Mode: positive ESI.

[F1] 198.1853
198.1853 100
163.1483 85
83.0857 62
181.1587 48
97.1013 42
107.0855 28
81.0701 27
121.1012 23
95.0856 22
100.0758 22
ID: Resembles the [M+H-H2O]+ spectrum of 3-hydroxylauric acid (CCCCCCCCCC(O)CC(=O)O, m/z 199.1693); the precursor differs by +HN -O. That gives C12H24NO+. Probably O replaced by NH (such as acid to amide); the site is not known. It comes off at 7.4 min.

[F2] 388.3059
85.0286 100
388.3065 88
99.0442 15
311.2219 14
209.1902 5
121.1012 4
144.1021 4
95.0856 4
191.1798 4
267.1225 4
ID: Lipid: CAR 14:0;O (C21H41NO5, [M+H]+). It comes off at 7.5 min.

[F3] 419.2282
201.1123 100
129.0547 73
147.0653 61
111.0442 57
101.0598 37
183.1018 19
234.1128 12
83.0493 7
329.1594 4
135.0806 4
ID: Formula C20H34O9, ion [M+H]+. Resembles (AA-BD)2 linear (O=C(O)CCCCC(=O)OCCCCOC(=O)CCCCC(=O)OCCCCO) but not peak for peak; possibly an isomer. It comes off at 7.5 min.

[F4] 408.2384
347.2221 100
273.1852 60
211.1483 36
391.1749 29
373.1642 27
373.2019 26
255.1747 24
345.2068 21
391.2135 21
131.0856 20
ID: Fragment formulas: 373.2019 C22H29O5+, 347.2221 C21H31O4+, 345.2068 C21H29O4+, 273.1852 C18H25O2+, 255.1747 C18H23O+, 211.1483 C16H19+. C22H34NO6+; most likely C22H30O6 as [M+NH4]+. No structure assigned. It comes off at 7.5 min.

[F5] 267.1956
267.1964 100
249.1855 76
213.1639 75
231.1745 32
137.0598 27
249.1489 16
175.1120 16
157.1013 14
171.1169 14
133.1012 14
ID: Fragments: 249.1855 C16H25O2+, 231.1745 C16H23O+, 213.1639 C16H21+, 137.0598 C8H9O2+. C16H27O3+; most likely C16H26O3 as [M+H]+. No structure assigned. It comes off at 7.5 min.

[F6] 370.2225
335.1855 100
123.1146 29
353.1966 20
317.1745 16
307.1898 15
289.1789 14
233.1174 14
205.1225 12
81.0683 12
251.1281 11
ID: C19H32NO6+; most likely C19H28O6 as [M+NH4]+. No structure assigned. It comes off at 7.5 min.

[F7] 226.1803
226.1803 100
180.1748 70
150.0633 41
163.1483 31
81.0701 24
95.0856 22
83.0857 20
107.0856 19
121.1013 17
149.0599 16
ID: Ion formula C13H24NO2+; adduct and structure open. It comes off at 7.5 min.

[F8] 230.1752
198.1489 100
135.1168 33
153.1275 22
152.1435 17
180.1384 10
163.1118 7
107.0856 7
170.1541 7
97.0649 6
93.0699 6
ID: Fragment formulas: 198.1489 C11H20NO2+, 153.1275 C10H17O+, 152.1435 C10H18N+, 135.1168 C10H15+. C12H24NO3+; most likely C12H23NO3 as [M+H]+. No structure assigned. Class: Fatty Acyls. It comes off at 7.5 min.

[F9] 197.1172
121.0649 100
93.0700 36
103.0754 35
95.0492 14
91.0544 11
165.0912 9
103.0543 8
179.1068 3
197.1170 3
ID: Main product ions: 121.0649 C8H9O+, 93.0700 C7H9+. Ion formula C11H17O3+; adduct and structure open. It comes off at 7.5 min.

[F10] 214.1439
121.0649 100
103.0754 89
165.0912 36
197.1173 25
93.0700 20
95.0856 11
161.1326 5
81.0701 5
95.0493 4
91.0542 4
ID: Ion formula C11H20NO3+; adduct and structure open. It comes off at 7.5 min.

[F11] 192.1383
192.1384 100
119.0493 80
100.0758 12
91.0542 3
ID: Main product ions: 119.0493 C8H7O+, 100.0758 C5H10NO+. Best structure, with high confidence: DEET, CCN(CC)C(=O)c1cccc(C)c1 (C12H17NO, [M+H]+). It comes off at 7.6 min.
Ranked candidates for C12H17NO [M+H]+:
- DEET, CCN(CC)C(=O)c1cccc(C)c1 0.94
- none of these 0.06

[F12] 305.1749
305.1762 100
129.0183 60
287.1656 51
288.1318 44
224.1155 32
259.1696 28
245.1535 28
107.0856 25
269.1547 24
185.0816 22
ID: Fragment formulas: 259.1696 C17H23O2+, 245.1535 C16H21O2+, 129.0183 C5H5O4+. Ion formula C18H25O4+; adduct and structure open. It comes off at 7.6 min.

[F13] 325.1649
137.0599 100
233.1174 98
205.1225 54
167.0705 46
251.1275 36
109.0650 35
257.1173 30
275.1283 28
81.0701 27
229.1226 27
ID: Fragments: 233.1174 C14H17O3+, 205.1225 C13H17O2+, 137.0599 C8H9O2+. C17H25O6+; most likely C17H24O6 as [M+H]+. No structure assigned. It comes off at 7.6 min.

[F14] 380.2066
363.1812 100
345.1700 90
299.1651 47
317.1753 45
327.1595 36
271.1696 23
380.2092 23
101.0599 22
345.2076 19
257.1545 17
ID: Ion formula C20H30NO6+; adduct and structure open. It comes off at 7.6 min.

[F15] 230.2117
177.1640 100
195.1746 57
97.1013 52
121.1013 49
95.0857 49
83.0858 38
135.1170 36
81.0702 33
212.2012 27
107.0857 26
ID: Main product ions: 195.1746 C13H23O+, 177.1640 C13H21+, 121.1013 C9H13+, 97.1013 C7H13+, 95.0857 C7H11+, 83.0858 C6H11+. Ion formula C13H28NO2+; adduct and structure open. Class: Fatty Acyls. It comes off at 7.6 min.

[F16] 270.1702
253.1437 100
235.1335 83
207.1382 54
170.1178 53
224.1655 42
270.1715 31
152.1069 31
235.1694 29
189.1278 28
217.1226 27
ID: Fragments: 253.1437 C14H21O4+, 235.1335 C14H19O3+, 224.1655 C13H22NO2+, 207.1382 C13H19O2+, 170.1178 C9H16NO2+, 152.1069 C9H14NO+. Ion formula C14H24NO4+; adduct and structure open. It comes off at 7.6 min.

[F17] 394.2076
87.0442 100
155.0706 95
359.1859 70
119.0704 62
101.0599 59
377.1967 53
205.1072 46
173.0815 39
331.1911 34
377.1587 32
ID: Fragments: 155.0706 C8H11O3+, 87.0442 C4H7O2+. C17H32NO9+; most likely C17H28O9 as [M+NH4]+. No structure assigned. Class: Carboxylic acids and derivatives. It comes off at 7.6 min.

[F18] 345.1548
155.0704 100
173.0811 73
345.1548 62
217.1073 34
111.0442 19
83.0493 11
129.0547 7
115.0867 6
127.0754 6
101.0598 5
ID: Ion formula C16H25O8+; adduct and structure open. It comes off at 7.6 min.

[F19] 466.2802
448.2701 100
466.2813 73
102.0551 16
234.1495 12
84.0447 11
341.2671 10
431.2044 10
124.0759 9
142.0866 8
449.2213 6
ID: Ion formula C25H40NO7+; adduct and structure open. It comes off at 7.7 min.

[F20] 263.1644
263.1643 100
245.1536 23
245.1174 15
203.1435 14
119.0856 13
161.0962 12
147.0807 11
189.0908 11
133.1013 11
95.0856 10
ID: Fragments: 245.1536 C16H21O2+, 203.1435 C14H19O+. Ion formula C16H23O3+; adduct and structure open. It comes off at 7.7 min.

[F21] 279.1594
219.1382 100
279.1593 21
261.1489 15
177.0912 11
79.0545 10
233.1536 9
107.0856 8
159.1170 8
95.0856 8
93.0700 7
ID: C16H23O4+; most likely C16H22O4 as [M+H]+. No structure assigned. It comes off at 7.7 min.

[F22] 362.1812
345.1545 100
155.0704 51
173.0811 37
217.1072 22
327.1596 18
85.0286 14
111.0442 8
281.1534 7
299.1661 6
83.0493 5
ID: C16H28NO8+; most likely C16H24O8 as [M+NH4]+. No structure assigned. Class: Carboxylic acids and derivatives. It comes off at 7.7 min.
Ranked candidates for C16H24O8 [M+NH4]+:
- 1,4,11,14-tetraoxacycloicosane-5,10,15,20-tetrone, O=C1CCCCC(=O)OCCOC(=O)CCCCC(=O)OCCO1 0.42
- 1,6,11,16-tetraoxacycloicosane-2,5,12,15-tetrone, O=C1CCC(=O)OCCCCOC(=O)CCC(=O)OCCCCO1 0.03
- none of these 0.55

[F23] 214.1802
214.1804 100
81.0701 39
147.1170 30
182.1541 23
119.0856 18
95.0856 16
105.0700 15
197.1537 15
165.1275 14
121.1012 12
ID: Ion formula C12H24NO2+; adduct and structure open. It comes off at 7.7 min.

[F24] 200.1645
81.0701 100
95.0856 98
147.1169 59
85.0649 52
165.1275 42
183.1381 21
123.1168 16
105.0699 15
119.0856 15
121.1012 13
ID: Ion formula C11H22NO2+; adduct and structure open. It comes off at 7.8 min.

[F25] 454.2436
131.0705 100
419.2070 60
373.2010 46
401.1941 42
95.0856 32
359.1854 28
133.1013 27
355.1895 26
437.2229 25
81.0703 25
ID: C23H36NO8+; most likely C23H32O8 as [M+NH4]+. No structure assigned. It comes off at 7.8 min.

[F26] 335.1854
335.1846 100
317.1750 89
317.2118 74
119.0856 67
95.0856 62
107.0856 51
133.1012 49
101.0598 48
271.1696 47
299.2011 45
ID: Ion formula C19H27O5+; adduct and structure open. It comes off at 7.8 min.

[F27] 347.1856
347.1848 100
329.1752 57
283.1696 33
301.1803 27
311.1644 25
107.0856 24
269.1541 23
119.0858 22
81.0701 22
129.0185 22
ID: Peaks explained: 329.1752 C20H25O4+, 301.1803 C19H25O3+, 283.1696 C19H23O2+. Ion formula C20H27O5+; adduct and structure open. It comes off at 7.8 min.

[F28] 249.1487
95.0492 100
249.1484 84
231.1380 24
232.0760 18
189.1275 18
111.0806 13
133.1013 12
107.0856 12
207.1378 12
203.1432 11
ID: C15H21O3+; most likely C15H20O3 as [M+H]+. No structure assigned. It comes off at 7.8 min.

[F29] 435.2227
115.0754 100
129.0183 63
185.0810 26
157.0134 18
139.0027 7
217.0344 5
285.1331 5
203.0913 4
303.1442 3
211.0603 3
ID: C20H35O10+; most likely C20H34O10 as [M+H]+. No structure assigned. Class: Carboxylic acids and derivatives. It comes off at 7.8 min.

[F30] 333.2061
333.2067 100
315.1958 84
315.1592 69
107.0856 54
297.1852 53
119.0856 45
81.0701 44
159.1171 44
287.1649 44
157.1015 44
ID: Ion formula C20H29O4+; adduct and structure open. It comes off at 7.8 min.

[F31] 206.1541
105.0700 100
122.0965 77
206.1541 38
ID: Fragment formulas: 122.0965 C8H12N+, 105.0700 C8H9+. C13H20NO+; most likely C13H19NO as [M+H]+. No structure assigned. Class: Fatty Acyls. It comes off at 7.8 min.
Ranked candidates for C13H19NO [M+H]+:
- N-(2-phenylethyl)pentanamide, CCCCC(=O)NCCc1ccccc1 0.19
- 3-methyl-n-(2-phenylethyl)butanamide, CC(C)CC(=O)NCCc1ccccc1 0.19
- 2-Methylbutyric acid 2-phenylethylamide, CCC(C)C(=O)NCCc1ccccc1 0.03
- none of these 0.59

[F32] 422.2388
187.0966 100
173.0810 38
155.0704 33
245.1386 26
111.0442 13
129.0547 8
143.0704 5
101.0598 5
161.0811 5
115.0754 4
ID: Main product ions: 187.0966 C9H15O4+, 173.0810 C8H13O4+, 155.0704 C8H11O3+. C19H36NO9+; most likely C19H32O9 as [M+NH4]+. No structure assigned. It comes off at 7.8 min.

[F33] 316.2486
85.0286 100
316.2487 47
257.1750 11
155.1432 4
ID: Lipid: CAR 10:0 (C17H33NO4, [M+H]+). It comes off at 7.9 min.

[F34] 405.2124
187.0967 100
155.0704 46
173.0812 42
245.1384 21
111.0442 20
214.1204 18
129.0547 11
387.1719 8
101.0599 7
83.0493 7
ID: C19H33O9+; most likely C19H32O9 as [M+H]+. No structure assigned. It comes off at 7.9 min.

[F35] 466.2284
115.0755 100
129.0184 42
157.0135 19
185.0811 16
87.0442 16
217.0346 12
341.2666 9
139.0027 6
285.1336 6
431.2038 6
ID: C20H36NO11+; most likely C20H32O11 as [M+NH4]+. No structure assigned. It comes off at 7.9 min.

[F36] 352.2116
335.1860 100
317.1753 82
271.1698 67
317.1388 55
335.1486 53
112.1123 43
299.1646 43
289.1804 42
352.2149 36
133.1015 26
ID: Ion formula C19H30NO5+; adduct and structure open. It comes off at 7.9 min.

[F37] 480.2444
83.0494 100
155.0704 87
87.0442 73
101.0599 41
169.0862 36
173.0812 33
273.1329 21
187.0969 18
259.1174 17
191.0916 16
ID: Assigned ions: 155.0704 C8H11O3+, 83.0494 C5H7O+. C21H38NO11+; most likely C21H34O11 as [M+NH4]+. No structure assigned. It comes off at 8.0 min.

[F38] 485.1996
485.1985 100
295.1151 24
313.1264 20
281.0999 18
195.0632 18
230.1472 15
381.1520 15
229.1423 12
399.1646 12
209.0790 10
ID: C21H34NaO11+; most likely C21H34O11 as [M+Na]+. No structure assigned. It comes off at 8.0 min.
Ranked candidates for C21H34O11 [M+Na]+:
- COC(=O)CC(C)OC(=O)CC(C)OC(=O)CC(C)OC(=O)CC(C)OC(=O)CC(C)O (in silico) 0.13
- none of these 0.87

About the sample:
Source given for the study: environmental samples
Acquired on: Q Exactive
Study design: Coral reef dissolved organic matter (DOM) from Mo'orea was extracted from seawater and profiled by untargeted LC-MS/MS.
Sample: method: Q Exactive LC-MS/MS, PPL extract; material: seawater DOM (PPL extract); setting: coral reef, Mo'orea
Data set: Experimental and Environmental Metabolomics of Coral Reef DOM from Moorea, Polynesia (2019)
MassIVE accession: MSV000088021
